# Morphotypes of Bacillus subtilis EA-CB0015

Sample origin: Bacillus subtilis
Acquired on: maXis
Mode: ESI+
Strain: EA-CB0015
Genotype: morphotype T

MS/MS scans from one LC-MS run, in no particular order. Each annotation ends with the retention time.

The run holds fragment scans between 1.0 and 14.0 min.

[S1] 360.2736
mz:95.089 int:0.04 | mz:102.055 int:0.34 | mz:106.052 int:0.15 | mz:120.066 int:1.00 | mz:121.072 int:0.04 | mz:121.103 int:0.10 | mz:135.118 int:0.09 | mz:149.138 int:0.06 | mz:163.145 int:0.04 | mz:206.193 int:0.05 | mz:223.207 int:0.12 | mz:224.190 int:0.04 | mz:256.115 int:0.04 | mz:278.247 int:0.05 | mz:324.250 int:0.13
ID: Ion C19H38NO5+, likely [M+H]+ of C19H37NO5; structure open. Class: Carboxylic acids and derivatives. Estimated probability 0.92. It comes off at 4.86 min.
Structure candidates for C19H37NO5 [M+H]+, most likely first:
CC(O)C(NC(=O)CCCCCCCCCCCCCCO)C(=O)O (in silico) 0.09
CCCCCCCCCCCCC(O)CC(=O)NC(C(=O)O)C(C)O (in silico) 0.05
4-hydroxy-2-(3-hydroxypentadecanoylamino)butanoic acid, CCCCCCCCCCCCC(O)CC(=O)NC(CCO)C(=O)O (in silico) 0.03
something else 0.83
Assigned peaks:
102.055 = C4H8NO2+
120.066 = C4H10NO3+
121.103 = C9H13+
135.118 = C10H15+
223.207 = C15H27O+
278.247 = C18H32NO+ (loss of CH6O4)

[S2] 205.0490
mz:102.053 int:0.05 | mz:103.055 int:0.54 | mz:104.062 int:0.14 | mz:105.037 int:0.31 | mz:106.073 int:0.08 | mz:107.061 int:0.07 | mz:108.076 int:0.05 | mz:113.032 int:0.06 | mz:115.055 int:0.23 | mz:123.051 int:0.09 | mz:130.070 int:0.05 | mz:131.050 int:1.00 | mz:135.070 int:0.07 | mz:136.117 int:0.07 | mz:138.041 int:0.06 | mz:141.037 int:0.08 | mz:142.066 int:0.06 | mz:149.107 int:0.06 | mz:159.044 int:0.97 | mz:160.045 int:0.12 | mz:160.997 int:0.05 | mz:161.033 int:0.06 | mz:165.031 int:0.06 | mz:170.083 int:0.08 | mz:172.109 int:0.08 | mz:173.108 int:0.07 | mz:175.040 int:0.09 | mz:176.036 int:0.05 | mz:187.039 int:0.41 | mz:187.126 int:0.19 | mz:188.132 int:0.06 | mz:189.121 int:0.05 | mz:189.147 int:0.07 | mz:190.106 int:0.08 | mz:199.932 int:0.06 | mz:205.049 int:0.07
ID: Ion C11H9O4+, likely [M+H]+ of C11H8O4; structure open. Estimated probability 0.91. It comes off at 3.09 min.
Assigned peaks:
103.055 = C8H7+
115.055 = C9H7+ (loss of C2H2O4)
131.050 = C9H7O+ (loss of C2H2O3)
159.044 = C10H7O2+ (loss of CH2O2)
175.040 = C10H7O3+ (loss of CH2O)
187.039 = C11H7O3+ (loss of H2O)
205.049 = C11H9O4+ precursor

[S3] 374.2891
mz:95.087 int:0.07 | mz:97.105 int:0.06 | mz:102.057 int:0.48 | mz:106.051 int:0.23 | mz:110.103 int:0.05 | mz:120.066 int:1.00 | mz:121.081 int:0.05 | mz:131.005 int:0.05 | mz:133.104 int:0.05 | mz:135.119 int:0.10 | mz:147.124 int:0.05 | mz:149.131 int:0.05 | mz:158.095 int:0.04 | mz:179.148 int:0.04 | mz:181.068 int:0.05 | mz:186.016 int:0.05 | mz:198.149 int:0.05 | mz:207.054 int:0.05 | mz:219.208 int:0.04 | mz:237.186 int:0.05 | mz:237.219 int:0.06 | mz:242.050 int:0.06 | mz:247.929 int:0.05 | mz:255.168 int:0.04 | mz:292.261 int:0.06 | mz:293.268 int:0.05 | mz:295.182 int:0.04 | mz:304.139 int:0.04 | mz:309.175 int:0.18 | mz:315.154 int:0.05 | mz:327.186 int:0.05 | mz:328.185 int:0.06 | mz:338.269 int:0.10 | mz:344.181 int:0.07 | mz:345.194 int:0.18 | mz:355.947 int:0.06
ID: The ion is C20H40NO5+. Class: Carboxylic acids and derivatives. Estimated probability 0.98. It comes off at 4.44 min.
Assigned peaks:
95.087 = C7H11+
106.051 = C3H8NO3+
120.066 = C4H10NO3+
158.095 = C11H12N+
198.149 = C11H20NO2+
338.269 = C20H36NO3+ (loss of 2 H2O)

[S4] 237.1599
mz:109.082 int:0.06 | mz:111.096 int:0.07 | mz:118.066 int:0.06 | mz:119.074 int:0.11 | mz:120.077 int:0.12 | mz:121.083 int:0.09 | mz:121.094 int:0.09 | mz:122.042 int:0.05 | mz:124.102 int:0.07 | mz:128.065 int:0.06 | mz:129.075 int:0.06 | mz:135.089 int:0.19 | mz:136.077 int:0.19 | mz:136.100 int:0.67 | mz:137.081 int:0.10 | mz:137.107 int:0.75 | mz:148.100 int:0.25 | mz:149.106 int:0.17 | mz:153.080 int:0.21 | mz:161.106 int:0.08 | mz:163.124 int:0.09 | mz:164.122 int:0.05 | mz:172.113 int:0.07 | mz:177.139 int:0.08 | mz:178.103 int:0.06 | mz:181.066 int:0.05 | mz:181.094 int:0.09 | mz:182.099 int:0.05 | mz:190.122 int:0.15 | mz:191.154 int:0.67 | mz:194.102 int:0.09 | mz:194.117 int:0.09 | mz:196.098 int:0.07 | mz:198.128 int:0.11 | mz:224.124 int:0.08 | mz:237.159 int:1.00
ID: Ion C13H21N2O2+, likely [M+H]+ of C13H20N2O2; structure open. Class: Carboxylic acids and derivatives. Estimated probability 0.95. It comes off at 2.93 min.
Assigned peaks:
118.066 = C8H8N+
136.077 = C8H10NO+
137.107 = C8H13N2+
163.124 = C10H15N2+ (loss of C3H6O2)
172.113 = C12H14N+ (loss of CH7NO2)
177.139 = C11H17N2+ (loss of C2H4O2)
190.122 = C12H16NO+ (loss of CH5NO)
191.154 = C12H19N2+ (loss of CH2O2)
194.117 = C11H16NO2+ (loss of C2H5N)
237.159 = C13H21N2O2+ precursor

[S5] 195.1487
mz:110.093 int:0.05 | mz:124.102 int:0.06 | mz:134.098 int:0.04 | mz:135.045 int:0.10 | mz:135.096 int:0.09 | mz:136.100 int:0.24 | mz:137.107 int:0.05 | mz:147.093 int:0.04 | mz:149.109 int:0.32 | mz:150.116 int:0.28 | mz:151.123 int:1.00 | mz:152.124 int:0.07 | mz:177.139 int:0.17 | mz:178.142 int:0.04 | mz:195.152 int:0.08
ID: The ion is C11H19N2O+. Estimated probability 0.99. It comes off at 2.97 min.
Assigned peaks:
134.098 = C9H12N+ (loss of C2H7NO)
137.107 = C8H13N2+ (loss of C3H6O)
147.093 = C9H11N2+ (loss of C2H8O)
151.123 = C9H15N2+ (loss of C2H4O)
177.139 = C11H17N2+ (loss of H2O)

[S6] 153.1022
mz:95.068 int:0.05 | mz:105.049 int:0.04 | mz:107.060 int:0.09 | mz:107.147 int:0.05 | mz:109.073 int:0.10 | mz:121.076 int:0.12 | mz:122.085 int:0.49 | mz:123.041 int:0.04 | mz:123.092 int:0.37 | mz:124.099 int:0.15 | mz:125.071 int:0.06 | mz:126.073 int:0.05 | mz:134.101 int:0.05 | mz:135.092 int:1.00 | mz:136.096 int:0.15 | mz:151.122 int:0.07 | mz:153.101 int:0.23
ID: Ion C8H13N2O+, likely [M+H]+ of C8H12N2O; structure open. Estimated probability 0.93. It comes off at 1.05 min.
Structure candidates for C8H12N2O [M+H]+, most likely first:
2-(3,6-dimethylpyrazin-2-yl)ethanol, Cc1cnc(C)c(CCO)n1 0.30
2-(5,6-dimethylpyrazin-2-yl)ethanol, Cc1ncc(CCO)nc1C 0.07
Cc1cnc(CCO)c(C)n1 (in silico) 0.06
something else 0.57
Assigned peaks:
107.060 = C6H7N2+ (loss of C2H6O)
121.076 = C7H9N2+ (loss of CH4O)
123.092 = C7H11N2+ (loss of CH2O)
125.071 = C6H9N2O+ (loss of C2H4)
135.092 = C8H11N2+ (loss of H2O)

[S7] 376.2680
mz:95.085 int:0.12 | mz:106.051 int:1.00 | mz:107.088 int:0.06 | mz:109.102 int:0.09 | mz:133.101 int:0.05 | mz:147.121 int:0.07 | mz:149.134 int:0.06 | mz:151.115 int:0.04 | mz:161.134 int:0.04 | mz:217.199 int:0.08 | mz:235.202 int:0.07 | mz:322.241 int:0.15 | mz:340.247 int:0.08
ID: Ion C19H38NO6+, likely [M+H]+ of C19H37NO6; structure open. Estimated probability 0.96. It comes off at 4.21 min.
Structure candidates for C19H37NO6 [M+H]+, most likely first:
O=C(CCCCCCCC(O)CCCCCCCO)NC(CO)C(=O)O (in silico) 0.07
O=C(CCCCCCCCC(O)CCCCCCO)NC(CO)C(=O)O (in silico) 0.07
something else 0.86
Assigned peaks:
95.085 = C7H11+
106.051 = C3H8NO3+
109.102 = C8H13+
133.101 = C10H13+
149.134 = C11H17+
161.134 = C12H17+
322.241 = C19H32NO3+ (loss of 3 H2O)
340.247 = C19H34NO4+ (loss of 2 H2O)

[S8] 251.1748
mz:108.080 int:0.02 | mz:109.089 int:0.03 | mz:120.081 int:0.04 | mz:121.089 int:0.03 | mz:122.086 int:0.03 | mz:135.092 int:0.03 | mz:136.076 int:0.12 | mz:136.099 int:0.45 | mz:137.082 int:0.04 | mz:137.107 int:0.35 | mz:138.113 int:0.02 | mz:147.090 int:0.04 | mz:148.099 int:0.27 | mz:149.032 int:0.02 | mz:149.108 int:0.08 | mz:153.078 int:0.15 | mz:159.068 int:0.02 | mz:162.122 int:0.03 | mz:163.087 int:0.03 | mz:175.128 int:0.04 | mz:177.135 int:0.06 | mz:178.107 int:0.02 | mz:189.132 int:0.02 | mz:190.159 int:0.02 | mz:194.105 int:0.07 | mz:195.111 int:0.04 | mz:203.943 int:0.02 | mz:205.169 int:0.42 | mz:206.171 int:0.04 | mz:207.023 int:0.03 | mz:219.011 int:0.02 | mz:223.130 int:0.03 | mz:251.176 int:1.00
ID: Ion C14H23N2O2+, likely [M+H]+ of C14H22N2O2; structure open. Class: Carboxylic acids and derivatives. Estimated probability 0.97. It comes off at 3.33 min.
Assigned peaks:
108.080 = C7H10N+
120.081 = C8H10N+
135.092 = C8H11N2+
136.076 = C8H10NO+
137.107 = C8H13N2+
149.108 = C9H13N2+
163.087 = C9H11N2O+ (loss of C5H12O)
190.159 = C13H20N+ (loss of CH3NO2)
205.169 = C13H21N2+ (loss of CH2O2)
251.176 = C14H23N2O2+ precursor

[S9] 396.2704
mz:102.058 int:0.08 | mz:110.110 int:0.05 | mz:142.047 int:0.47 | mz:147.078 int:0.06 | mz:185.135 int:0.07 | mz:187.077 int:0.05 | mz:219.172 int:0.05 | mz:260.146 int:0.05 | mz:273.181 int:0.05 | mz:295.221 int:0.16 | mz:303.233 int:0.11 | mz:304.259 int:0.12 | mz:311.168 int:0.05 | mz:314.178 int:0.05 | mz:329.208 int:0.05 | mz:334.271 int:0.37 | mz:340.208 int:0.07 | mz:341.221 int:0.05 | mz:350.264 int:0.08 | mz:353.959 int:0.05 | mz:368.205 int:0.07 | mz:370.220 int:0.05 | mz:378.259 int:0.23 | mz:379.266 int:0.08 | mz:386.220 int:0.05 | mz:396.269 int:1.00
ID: The ion is C20H39NNaO5+. Estimated probability 0.92. It comes off at 5.16 min.
Assigned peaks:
142.047 = C4H9NNaO3+
147.078 = C8H12NaO+
219.172 = C13H24NaO+
260.146 = C10H23NNaO5+
303.233 = C20H31O2+ (loss of H8NNaO3)
304.259 = C18H35NNaO+ (loss of C2H4O4)
334.271 = C19H37NNaO2+ (loss of CH2O3)
340.208 = C16H31NNaO5+ (loss of C4H8)
396.269 = C20H39NNaO5+ precursor

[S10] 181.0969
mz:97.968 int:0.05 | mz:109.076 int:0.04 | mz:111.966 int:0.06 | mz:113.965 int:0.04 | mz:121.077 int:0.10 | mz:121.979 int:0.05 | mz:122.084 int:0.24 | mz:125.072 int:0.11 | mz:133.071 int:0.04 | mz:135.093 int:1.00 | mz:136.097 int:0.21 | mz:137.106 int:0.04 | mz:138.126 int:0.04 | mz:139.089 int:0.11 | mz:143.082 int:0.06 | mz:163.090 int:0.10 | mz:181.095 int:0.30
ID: The ion is C9H13N2O2+. Estimated probability 0.99. It comes off at 2.31 min.
Assigned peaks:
109.076 = C6H9N2+ (loss of C3H4O2)
121.077 = C7H9N2+ (loss of C2H4O2)
125.072 = C6H9N2O+ (loss of C3H4O)
135.093 = C8H11N2+ (loss of CH2O2)
143.082 = C6H11N2O2+ (loss of C3H2)
